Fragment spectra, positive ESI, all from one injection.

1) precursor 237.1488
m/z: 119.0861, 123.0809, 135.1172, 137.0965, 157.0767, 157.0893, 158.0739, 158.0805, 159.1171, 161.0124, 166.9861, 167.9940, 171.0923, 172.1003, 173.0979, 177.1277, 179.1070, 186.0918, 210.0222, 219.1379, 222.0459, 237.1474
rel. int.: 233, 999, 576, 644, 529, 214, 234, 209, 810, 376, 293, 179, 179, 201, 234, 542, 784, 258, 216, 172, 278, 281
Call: Composition C14H21O3+; not identified further. Elutes at 889 s.
Assigned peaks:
  119.0861 C9H11+ (C5H10O3 lost)
  123.0809 C8H11O+ (C6H10O2 lost)
  135.1172 C10H15+ (C4H6O3 lost)
  137.0965 C9H13O+ (C5H8O2 lost)
  158.0739 C11H10O+•
  159.1171 C12H15+ (C2H6O3 lost)
  173.0979 C12H13O+ (C2H8O2 lost)
  177.1277 C12H17O+ (C2H4O2 lost)
  179.1070 C11H15O2+ (C3H6O lost)
  237.1474 precursor

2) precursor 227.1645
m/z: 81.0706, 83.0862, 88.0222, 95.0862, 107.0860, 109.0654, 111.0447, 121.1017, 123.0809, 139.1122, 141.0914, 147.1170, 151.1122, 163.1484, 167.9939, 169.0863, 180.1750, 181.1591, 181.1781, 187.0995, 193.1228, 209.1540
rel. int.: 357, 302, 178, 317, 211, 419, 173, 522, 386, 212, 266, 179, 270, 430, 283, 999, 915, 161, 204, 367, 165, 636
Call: Ion C13H23O3+, likely [M+H]+ of C13H22O3; structure open. Elutes at 897 s.
Assigned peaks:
  81.0706 C6H9+ (C7H14O3 lost)
  83.0862 C6H11+ (C7H12O3 lost)
  95.0862 C7H11+ (C6H12O3 lost)
  107.0860 C8H11+ (C5H12O3 lost)
  109.0654 C7H9O+ (C6H14O2 lost)
  111.0447 C6H7O2+ (C7H16O lost)
  121.1017 C9H13+ (C4H10O3 lost)
  123.0809 C8H11O+ (C5H12O2 lost)
  139.1122 C9H15O+ (C4H8O2 lost)
  141.0914 C8H13O2+ (C5H10O lost)
  147.1170 C11H15+ (C2H8O3 lost)
  151.1122 C10H15O+ (C3H8O2 lost)
  163.1484 C12H19+ (CH2O2 + H2O lost)
  169.0863 C9H13O3+ (C4H10 lost)
  181.1591 C12H21O+ (CH2O2 lost)
  193.1228 C12H17O2+ (CH6O lost)
  209.1540 C13H21O2+ (H2O lost)

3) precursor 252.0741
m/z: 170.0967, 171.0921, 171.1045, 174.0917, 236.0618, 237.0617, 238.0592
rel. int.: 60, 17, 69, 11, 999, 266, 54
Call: Unknown. Elutes at 863 s.

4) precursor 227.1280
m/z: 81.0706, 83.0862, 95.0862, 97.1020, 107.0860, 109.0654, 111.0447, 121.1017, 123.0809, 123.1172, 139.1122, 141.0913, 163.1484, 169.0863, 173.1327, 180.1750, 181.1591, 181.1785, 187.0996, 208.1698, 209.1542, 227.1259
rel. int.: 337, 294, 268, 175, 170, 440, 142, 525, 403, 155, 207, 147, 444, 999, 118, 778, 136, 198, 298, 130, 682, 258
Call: Composition C12H19O4+; not identified further. Elutes at 903 s.
Chance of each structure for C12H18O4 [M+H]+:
  COC(=O)CC1C2(C)CCCC1(C)C(=O)O2: 0.13
  CC(=O)OC12CCCCC1OC(=O)C2(C)C: 0.06
  COC(=O)C1(CCC(C)=O)CCC(C)C1=O: 0.04
  something else: 0.77
Assigned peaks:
  81.0706 C6H9+ (C6H10O4 lost)
  83.0862 C6H11+ (C6H8O4 lost)
  95.0862 C7H11+ (C5H8O4 lost)
  97.1020 C7H13+ (C5H6O4 lost)
  107.0860 C8H11+ (C4H8O4 lost)
  109.0654 C7H9O+ (C5H10O3 lost)
  111.0447 C6H7O2+ (C6H12O2 lost)
  121.1017 C9H13+ (C3H6O4 lost)
  123.0809 C8H11O+ (C4H8O3 lost)
  123.1172 C9H15+ (C3H4O4 lost)
  139.1122 C9H15O+ (C3H4O3 lost)
  141.0913 C8H13O2+ (C4H6O2 lost)
  169.0863 C9H13O3+ (C3H6O lost)

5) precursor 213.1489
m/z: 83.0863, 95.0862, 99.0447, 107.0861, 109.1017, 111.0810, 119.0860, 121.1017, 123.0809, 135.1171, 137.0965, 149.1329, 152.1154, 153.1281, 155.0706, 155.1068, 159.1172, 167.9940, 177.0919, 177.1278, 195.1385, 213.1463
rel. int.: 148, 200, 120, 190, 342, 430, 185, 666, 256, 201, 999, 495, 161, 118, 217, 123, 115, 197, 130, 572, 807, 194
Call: Composition C12H21O3+; not identified further. Elutes at 901 s.
Assigned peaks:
  83.0863 C6H11+ (C6H10O3 lost)
  95.0862 C7H11+ (C5H10O3 lost)
  99.0447 C5H7O2+ (C7H14O lost)
  107.0861 C8H11+ (C4H10O3 lost)
  109.1017 C8H13+ (C4H8O3 lost)
  111.0810 C7H11O+ (C5H10O2 lost)
  119.0860 C9H11+ (C3H10O3 lost)
  121.1017 C9H13+ (C3H8O3 lost)
  123.0809 C8H11O+ (C4H10O2 lost)
  135.1171 C10H15+ (C2H6O3 lost)
  137.0965 C9H13O+ (C3H8O2 lost)
  149.1329 C11H17+ (CH2O2 + H2O lost)
  153.1281 C10H17O+ (C2H4O2 lost)
  155.0706 C8H11O3+ (C4H10 lost)
  155.1068 C9H15O2+ (C3H6O lost)
  159.1172 C12H15+ (3 H2O lost)
  177.1278 C12H17O+ (2 H2O lost)
  195.1385 C12H19O2+ (H2O lost)

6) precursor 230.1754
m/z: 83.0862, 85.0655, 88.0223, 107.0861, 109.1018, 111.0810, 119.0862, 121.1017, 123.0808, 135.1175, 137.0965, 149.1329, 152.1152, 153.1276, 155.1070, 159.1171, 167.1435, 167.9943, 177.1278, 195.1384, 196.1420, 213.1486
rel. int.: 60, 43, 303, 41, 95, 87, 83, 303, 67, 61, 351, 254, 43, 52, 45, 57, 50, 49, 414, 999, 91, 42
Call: Ion C12H24NO3+, likely [M+NH4]+ of C12H20O3; structure open. Class: Lactones. Elutes at 901 s.
Assigned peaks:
  83.0862 C6H11+ (C6H13NO3 lost)
  85.0655 C5H9O+ (C7H15NO2 lost)
  107.0861 C8H11+ (C4H13NO3 lost)
  109.1018 C8H13+ (C4H11NO3 lost)
  111.0810 C7H11O+ (C5H13NO2 lost)
  119.0862 C9H11+ (C3H13NO3 lost)
  121.1017 C9H13+ (C3H11NO3 lost)
  123.0808 C8H11O+ (C4H13NO2 lost)
  135.1175 C10H15+ (C2H9NO3 lost)
  137.0965 C9H13O+ (C3H11NO2 lost)
  149.1329 C11H17+ (CH7NO3 lost)
  153.1276 C10H17O+ (C2H7NO2 lost)
  155.1070 C9H15O2+ (C3H9NO lost)
  159.1171 C12H15+ (H9NO3 lost)
  167.1435 C11H19O+ (CH5NO2 lost)
  177.1278 C12H17O+ (2 H2O + NH3 lost)
  195.1384 C12H19O2+ (H2O + NH3 lost)
  213.1486 C12H21O3+ (NH3 lost)

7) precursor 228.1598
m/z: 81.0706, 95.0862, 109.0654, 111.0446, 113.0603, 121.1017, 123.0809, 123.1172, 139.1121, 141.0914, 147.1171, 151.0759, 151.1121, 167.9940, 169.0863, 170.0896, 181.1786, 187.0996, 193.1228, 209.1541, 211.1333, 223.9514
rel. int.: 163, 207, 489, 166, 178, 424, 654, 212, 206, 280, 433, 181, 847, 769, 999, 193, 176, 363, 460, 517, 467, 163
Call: Ion C12H22NO3+, likely [M+NH4]+ of C12H18O3; structure open. Elutes at 896 s.
Assigned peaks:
  81.0706 C6H9+ (C6H13NO3 lost)
  95.0862 C7H11+ (C5H11NO3 lost)
  109.0654 C7H9O+ (C5H13NO2 lost)
  111.0446 C6H7O2+ (C6H15NO lost)
  113.0603 C6H9O2+ (C6H13NO lost)
  121.1017 C9H13+ (C3H9NO3 lost)
  123.0809 C8H11O+ (C4H11NO2 lost)
  123.1172 C9H15+ (C3H7NO3 lost)
  139.1121 C9H15O+ (C3H7NO2 lost)
  141.0914 C8H13O2+ (C4H9NO lost)
  147.1171 C11H15+ (CH7NO3 lost)
  151.0759 C9H11O2+ (C3H11NO lost)
  151.1121 C10H15O+ (C2H7NO2 lost)
  169.0863 C9H13O3+ (C3H9N lost)
  193.1228 C12H17O2+ (H2O + NH3 lost)
  211.1333 C12H19O3+ (NH3 lost)

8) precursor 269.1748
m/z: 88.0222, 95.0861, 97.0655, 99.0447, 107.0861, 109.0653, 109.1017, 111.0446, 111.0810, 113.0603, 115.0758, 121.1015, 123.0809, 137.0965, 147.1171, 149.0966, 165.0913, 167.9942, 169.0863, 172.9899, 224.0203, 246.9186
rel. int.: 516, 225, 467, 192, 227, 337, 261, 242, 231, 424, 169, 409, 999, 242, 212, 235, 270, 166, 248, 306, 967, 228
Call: Composition C15H25O4+; not identified further. Elutes at 873 s.
Assigned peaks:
  95.0861 C7H11+ (C8H14O4 lost)
  97.0655 C6H9O+ (C9H16O3 lost)
  99.0447 C5H7O2+ (C10H18O2 lost)
  107.0861 C8H11+ (C7H14O4 lost)
  109.0653 C7H9O+ (C8H16O3 lost)
  109.1017 C8H13+ (C7H12O4 lost)
  111.0446 C6H7O2+ (C9H18O2 lost)
  111.0810 C7H11O+ (C8H14O3 lost)
  113.0603 C6H9O2+ (C9H16O2 lost)
  115.0758 C6H11O2+ (C9H14O2 lost)
  121.1015 C9H13+ (C6H12O4 lost)
  123.0809 C8H11O+ (C7H14O3 lost)
  137.0965 C9H13O+ (C6H12O3 lost)
  147.1171 C11H15+ (C4H10O4 lost)
  149.0966 C10H13O+ (C5H12O3 lost)
  165.0913 C10H13O2+ (C5H12O2 lost)
  169.0863 C9H13O3+ (C6H12O lost)

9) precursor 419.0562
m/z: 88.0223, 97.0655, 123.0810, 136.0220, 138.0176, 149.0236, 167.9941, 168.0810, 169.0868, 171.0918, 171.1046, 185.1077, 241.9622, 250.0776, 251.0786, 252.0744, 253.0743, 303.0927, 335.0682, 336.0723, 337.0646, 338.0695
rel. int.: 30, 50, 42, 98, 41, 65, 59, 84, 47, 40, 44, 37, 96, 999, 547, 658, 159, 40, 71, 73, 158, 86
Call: No annotation. Elutes at 904 s.

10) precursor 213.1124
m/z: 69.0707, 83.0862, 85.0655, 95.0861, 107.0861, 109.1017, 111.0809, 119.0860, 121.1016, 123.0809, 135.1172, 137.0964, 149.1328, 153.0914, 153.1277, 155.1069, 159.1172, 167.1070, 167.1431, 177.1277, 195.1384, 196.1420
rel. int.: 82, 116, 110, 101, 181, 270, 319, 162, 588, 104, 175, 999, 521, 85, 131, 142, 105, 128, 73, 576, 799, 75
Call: Composition C11H17O4+; not identified further. Elutes at 870 s.
Assigned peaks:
  69.0707 C5H9+ (C6H8O4 lost)
  83.0862 C6H11+ (C5H6O4 lost)
  85.0655 C5H9O+ (C6H8O3 lost)
  95.0861 C7H11+ (C4H6O4 lost)
  107.0861 C8H11+ (C3H6O4 lost)
  109.1017 C8H13+ (C3H4O4 lost)
  111.0809 C7H11O+ (C4H6O3 lost)
  119.0860 C9H11+ (C2H6O4 lost)
  121.1016 C9H13+ (C2H4O4 lost)
  123.0809 C8H11O+ (C3H6O3 lost)
  135.1172 C10H15+ (CH2O4 lost)
  137.0964 C9H13O+ (C2H4O3 lost)
  153.0914 C9H13O2+ (C2H4O2 lost)
  155.1069 C9H15O2+ (C2H2O2 lost)
  167.1070 C10H15O2+ (CH2O2 lost)

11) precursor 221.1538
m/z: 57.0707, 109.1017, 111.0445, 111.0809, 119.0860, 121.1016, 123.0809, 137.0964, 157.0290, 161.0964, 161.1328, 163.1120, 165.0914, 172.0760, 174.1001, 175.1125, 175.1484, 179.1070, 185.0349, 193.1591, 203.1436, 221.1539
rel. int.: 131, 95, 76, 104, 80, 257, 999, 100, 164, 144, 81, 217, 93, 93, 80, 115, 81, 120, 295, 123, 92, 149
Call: Composition C14H21O2+; not identified further. Elutes at 876 s.
Assigned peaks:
  57.0707 C4H9+ (C10H12O2 lost)
  109.1017 C8H13+ (C6H8O2 lost)
  111.0445 C6H7O2+ (C8H14 lost)
  111.0809 C7H11O+ (C7H10O lost)
  119.0860 C9H11+ (C5H10O2 lost)
  121.1016 C9H13+ (C5H8O2 lost)
  123.0809 C8H11O+ (C6H10O lost)
  137.0964 C9H13O+ (C5H8O lost)
  161.0964 C11H13O+ (C3H8O lost)
  161.1328 C12H17+ (C2H4O2 lost)
  163.1120 C11H15O+ (C3H6O lost)
  165.0914 C10H13O2+ (C4H8 lost)
  175.1125 C12H15O+ (C2H6O lost)
  175.1484 C13H19+ (CH2O2 lost)
  179.1070 C11H15O2+ (C3H6 lost)
  193.1591 C13H21O+ (CO lost)
  203.1436 C14H19O+ (H2O lost)
  221.1539 precursor

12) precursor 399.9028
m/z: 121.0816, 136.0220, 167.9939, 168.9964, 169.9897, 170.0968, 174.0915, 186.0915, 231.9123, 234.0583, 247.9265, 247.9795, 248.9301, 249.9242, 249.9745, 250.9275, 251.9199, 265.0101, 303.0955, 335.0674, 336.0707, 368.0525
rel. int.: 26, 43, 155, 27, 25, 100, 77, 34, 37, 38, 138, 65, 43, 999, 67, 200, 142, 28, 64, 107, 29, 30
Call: Not annotated. Elutes at 906 s.

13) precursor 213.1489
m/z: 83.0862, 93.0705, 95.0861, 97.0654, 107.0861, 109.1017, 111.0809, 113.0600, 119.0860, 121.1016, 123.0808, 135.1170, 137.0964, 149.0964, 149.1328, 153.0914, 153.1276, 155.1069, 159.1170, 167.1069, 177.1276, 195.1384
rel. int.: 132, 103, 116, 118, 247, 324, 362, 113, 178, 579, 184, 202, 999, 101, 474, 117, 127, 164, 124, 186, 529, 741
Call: Composition C12H21O3+; not identified further. Elutes at 869 s.
Assigned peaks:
  83.0862 C6H11+ (C6H10O3 lost)
  93.0705 C7H9+ (C5H12O3 lost)
  95.0861 C7H11+ (C5H10O3 lost)
  97.0654 C6H9O+ (C6H12O2 lost)
  107.0861 C8H11+ (C4H10O3 lost)
  109.1017 C8H13+ (C4H8O3 lost)
  111.0809 C7H11O+ (C5H10O2 lost)
  113.0600 C6H9O2+ (C6H12O lost)
  119.0860 C9H11+ (C3H10O3 lost)
  121.1016 C9H13+ (C3H8O3 lost)
  123.0808 C8H11O+ (C4H10O2 lost)
  135.1170 C10H15+ (C2H6O3 lost)
  137.0964 C9H13O+ (C3H8O2 lost)
  149.0964 C10H13O+ (C2H8O2 lost)
  149.1328 C11H17+ (CH2O2 + H2O lost)
  153.0914 C9H13O2+ (C3H8O lost)
  153.1276 C10H17O+ (C2H4O2 lost)
  155.1069 C9H15O2+ (C3H6O lost)
  159.1170 C12H15+ (3 H2O lost)
  167.1069 C10H15O2+ (C2H6O lost)
  177.1276 C12H17O+ (2 H2O lost)
  195.1384 C12H19O2+ (H2O lost)

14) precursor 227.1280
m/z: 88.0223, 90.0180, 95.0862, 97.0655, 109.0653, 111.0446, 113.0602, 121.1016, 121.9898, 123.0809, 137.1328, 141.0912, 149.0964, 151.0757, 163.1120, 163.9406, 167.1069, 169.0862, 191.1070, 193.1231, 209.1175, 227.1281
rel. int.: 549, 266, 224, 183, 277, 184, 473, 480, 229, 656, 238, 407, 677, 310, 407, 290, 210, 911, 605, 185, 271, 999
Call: Composition C12H19O4+; not identified further. Elutes at 871 s.
Assigned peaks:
  95.0862 C7H11+ (C5H8O4 lost)
  97.0655 C6H9O+ (C6H10O3 lost)
  109.0653 C7H9O+ (C5H10O3 lost)
  111.0446 C6H7O2+ (C6H12O2 lost)
  113.0602 C6H9O2+ (C6H10O2 lost)
  121.1016 C9H13+ (C3H6O4 lost)
  123.0809 C8H11O+ (C4H8O3 lost)
  137.1328 C10H17+ (C2H2O4 lost)
  141.0912 C8H13O2+ (C4H6O2 lost)
  149.0964 C10H13O+ (C2H6O3 lost)
  151.0757 C9H11O2+ (C3H8O2 lost)
  163.1120 C11H15O+ (CH2O2 + H2O lost)
  167.1069 C10H15O2+ (C2H4O2 lost)
  169.0862 C9H13O3+ (C3H6O lost)
  191.1070 C12H15O2+ (2 H2O lost)
  209.1175 C12H17O3+ (H2O lost)
  227.1281 precursor

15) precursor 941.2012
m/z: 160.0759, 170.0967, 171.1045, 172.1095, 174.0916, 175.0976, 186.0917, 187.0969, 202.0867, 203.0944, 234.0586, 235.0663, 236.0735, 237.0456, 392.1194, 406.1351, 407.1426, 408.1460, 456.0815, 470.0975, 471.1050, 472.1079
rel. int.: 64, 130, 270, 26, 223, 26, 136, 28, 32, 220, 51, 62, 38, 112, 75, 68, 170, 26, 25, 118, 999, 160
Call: No annotation. Elutes at 864 s.

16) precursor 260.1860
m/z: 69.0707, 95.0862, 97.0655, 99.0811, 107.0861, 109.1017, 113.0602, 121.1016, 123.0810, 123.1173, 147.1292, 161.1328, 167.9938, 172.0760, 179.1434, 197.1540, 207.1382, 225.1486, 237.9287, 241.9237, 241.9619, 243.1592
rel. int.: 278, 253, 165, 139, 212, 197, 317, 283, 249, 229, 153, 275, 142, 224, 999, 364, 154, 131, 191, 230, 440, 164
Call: Ion C13H26NO4+, likely [M+NH4]+ of C13H22O4; structure open. Elutes at 918 s.
Assigned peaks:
  69.0707 C5H9+ (C8H17NO4 lost)
  95.0862 C7H11+ (C6H15NO4 lost)
  97.0655 C6H9O+ (C7H17NO3 lost)
  99.0811 C6H11O+ (C7H15NO3 lost)
  107.0861 C8H11+ (C5H15NO4 lost)
  109.1017 C8H13+ (C5H13NO4 lost)
  113.0602 C6H9O2+ (C7H17NO2 lost)
  121.1016 C9H13+ (C4H13NO4 lost)
  123.0810 C8H11O+ (C5H15NO3 lost)
  123.1173 C9H15+ (C4H11NO4 lost)
  161.1328 C12H17+ (CH9NO4 lost)
  179.1434 C12H19O+ (CH7NO3 lost)
  197.1540 C12H21O2+ (CH5NO2 lost)
  207.1382 C13H19O2+ (2 H2O + NH3 lost)

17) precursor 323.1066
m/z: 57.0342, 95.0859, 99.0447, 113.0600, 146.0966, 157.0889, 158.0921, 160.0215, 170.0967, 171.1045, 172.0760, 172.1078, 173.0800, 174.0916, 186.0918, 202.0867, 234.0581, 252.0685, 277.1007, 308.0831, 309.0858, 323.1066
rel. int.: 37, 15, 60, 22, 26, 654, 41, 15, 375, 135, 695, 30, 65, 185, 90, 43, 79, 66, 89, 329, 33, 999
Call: Ion C15H19N2O4S+, likely [M+H]+ of C15H18N2O4S; structure open. Class: Naphthalenes. Elutes at 911 s.
Chance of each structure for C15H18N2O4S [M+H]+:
  CN(C)c1cccc2c(S(=O)(=O)N(C)CC(=O)O)cccc12: 0.40
  CC(NS(=O)(=O)c1cccc2c(N(C)C)cccc12)C(=O)O: 0.19
  something else: 0.41
Assigned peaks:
  57.0342 C3H5O+
  99.0447 C5H7O2+
  157.0889 C11H11N+•
  172.0760 C11H10NO+ (C4H9NO3S lost)
  186.0918 C12H12NO+ (C3H7NO3S lost)
  202.0867 C12H12NO2+ (C3H7NO2S lost)
  308.0831 C14H16N2O4S+•
  323.1066 precursor

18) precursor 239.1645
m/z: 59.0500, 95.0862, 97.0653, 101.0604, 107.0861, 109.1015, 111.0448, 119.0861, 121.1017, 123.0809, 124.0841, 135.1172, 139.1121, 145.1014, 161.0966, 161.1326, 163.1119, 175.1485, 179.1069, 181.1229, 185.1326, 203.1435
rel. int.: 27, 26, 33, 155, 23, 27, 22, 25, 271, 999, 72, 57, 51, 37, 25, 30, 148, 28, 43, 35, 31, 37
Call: Composition C14H23O3+; not identified further. Elutes at 884 s.
Assigned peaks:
  101.0604 C5H9O2+ (C9H14O lost)
  121.1017 C9H13+ (C5H10O3 lost)
  123.0809 C8H11O+ (C6H12O2 lost)
  135.1172 C10H15+ (C4H8O3 lost)
  139.1121 C9H15O+ (C5H8O2 lost)
  163.1119 C11H15O+ (C3H8O2 lost)
  179.1069 C11H15O2+ (C3H8O lost)

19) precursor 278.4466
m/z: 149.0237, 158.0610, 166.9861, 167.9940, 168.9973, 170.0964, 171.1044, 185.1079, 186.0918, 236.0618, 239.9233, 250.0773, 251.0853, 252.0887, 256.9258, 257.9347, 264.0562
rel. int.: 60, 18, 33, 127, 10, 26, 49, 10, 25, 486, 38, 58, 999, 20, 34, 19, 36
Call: No confident match or formula. Elutes at 910 s.

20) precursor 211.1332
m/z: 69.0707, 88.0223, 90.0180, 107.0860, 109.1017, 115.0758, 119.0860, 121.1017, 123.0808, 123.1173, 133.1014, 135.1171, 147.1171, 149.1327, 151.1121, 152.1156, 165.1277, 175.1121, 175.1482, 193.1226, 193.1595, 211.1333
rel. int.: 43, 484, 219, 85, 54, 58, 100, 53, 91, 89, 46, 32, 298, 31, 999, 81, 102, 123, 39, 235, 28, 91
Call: Composition C12H19O3+; not identified further. Elutes at 899 s.
Assigned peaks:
  69.0707 C5H9+ (C7H10O3 lost)
  107.0860 C8H11+ (C4H8O3 lost)
  109.1017 C8H13+ (C4H6O3 lost)
  115.0758 C6H11O2+ (C6H8O lost)
  119.0860 C9H11+ (C3H8O3 lost)
  121.1017 C9H13+ (C3H6O3 lost)
  123.0808 C8H11O+ (C4H8O2 lost)
  123.1173 C9H15+ (C3H4O3 lost)
  133.1014 C10H13+ (C2H6O3 lost)
  147.1171 C11H15+ (CH2O2 + H2O lost)
  151.1121 C10H15O+ (C2H4O2 lost)
  165.1277 C11H17O+ (CH2O2 lost)
  175.1121 C12H15O+ (2 H2O lost)
  193.1226 C12H17O2+ (H2O lost)
  211.1333 precursor

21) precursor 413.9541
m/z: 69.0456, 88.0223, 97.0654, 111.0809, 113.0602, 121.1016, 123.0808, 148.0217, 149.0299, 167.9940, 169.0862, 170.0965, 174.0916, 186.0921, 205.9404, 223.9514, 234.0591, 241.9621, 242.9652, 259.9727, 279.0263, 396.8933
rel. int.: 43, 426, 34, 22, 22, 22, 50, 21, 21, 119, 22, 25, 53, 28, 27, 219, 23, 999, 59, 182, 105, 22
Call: No annotation. Elutes at 896 s.

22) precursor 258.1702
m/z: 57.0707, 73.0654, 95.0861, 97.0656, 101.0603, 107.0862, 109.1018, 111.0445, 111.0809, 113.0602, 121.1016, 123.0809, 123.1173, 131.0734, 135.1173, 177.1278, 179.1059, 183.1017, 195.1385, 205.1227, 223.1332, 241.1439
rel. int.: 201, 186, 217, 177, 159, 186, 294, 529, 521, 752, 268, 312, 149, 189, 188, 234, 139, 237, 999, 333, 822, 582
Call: Composition C13H24NO4+; not identified further. Elutes at 873 s.
Assigned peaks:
  57.0707 C4H9+
  73.0654 C4H9O+ (C9H15NO3 lost)
  95.0861 C7H11+ (C6H13NO4 lost)
  97.0656 C6H9O+ (C7H15NO3 lost)
  101.0603 C5H9O2+ (C8H15NO2 lost)
  107.0862 C8H11+ (C5H13NO4 lost)
  109.1018 C8H13+ (C5H11NO4 lost)
  111.0445 C6H7O2+ (C7H17NO2 lost)
  111.0809 C7H11O+ (C6H13NO3 lost)
  113.0602 C6H9O2+ (C7H15NO2 lost)
  121.1016 C9H13+ (C4H11NO4 lost)
  123.0809 C8H11O+ (C5H13NO3 lost)
  123.1173 C9H15+ (C4H9NO4 lost)
  135.1173 C10H15+ (C3H9NO4 lost)
  177.1278 C12H17O+ (CH7NO3 lost)
  183.1017 C10H15O3+ (C3H9NO lost)
  195.1385 C12H19O2+ (CH5NO2 lost)
  205.1227 C13H17O2+ (2 H2O + NH3 lost)
  223.1332 C13H19O3+ (H2O + NH3 lost)
  241.1439 C13H21O4+ (NH3 lost)

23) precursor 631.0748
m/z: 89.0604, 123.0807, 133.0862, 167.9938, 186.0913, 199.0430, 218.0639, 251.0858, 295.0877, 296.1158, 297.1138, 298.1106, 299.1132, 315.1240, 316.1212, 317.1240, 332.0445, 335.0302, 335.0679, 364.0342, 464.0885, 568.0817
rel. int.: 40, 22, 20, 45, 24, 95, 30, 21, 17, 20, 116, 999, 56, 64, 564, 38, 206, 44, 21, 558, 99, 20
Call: Unassigned. Elutes at 904 s.

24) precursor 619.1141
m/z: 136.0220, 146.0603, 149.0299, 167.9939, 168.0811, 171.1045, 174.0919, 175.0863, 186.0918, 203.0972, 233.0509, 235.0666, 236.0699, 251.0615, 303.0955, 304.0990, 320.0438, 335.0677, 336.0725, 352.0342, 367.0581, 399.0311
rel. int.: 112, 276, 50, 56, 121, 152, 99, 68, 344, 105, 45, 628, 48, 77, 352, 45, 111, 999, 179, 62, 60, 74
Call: Not annotated. Elutes at 912 s.

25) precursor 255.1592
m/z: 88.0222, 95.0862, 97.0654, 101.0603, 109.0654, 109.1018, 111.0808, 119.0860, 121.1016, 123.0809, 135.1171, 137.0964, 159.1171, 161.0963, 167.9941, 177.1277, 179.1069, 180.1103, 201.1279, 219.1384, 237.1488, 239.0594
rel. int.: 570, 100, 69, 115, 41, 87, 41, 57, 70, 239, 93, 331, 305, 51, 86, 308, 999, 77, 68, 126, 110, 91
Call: Ion C14H23O4+, likely [M+H]+ of C14H22O4; structure open. Elutes at 905 s.
Assigned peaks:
  95.0862 C7H11+ (C7H12O4 lost)
  97.0654 C6H9O+ (C8H14O3 lost)
  101.0603 C5H9O2+ (C9H14O2 lost)
  109.0654 C7H9O+ (C7H14O3 lost)
  109.1018 C8H13+ (C6H10O4 lost)
  111.0808 C7H11O+ (C7H12O3 lost)
  119.0860 C9H11+ (C5H12O4 lost)
  121.1016 C9H13+ (C5H10O4 lost)
  123.0809 C8H11O+ (C6H12O3 lost)
  135.1171 C10H15+ (C4H8O4 lost)
  137.0964 C9H13O+ (C5H10O3 lost)
  159.1171 C12H15+ (C2H8O4 lost)
  161.0963 C11H13O+ (C3H10O3 lost)
  177.1277 C12H17O+ (C2H6O3 lost)
  179.1069 C11H15O2+ (C3H8O2 lost)
  201.1279 C14H17O+ (3 H2O lost)
  219.1384 C14H19O2+ (2 H2O lost)
  237.1488 C14H21O3+ (H2O lost)

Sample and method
Source given for the study: environmental samples
Study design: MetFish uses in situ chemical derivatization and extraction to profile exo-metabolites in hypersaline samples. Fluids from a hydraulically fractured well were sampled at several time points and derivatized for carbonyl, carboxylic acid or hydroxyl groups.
Method: amino acid targeted analysis
Material: fracking fluid
Title: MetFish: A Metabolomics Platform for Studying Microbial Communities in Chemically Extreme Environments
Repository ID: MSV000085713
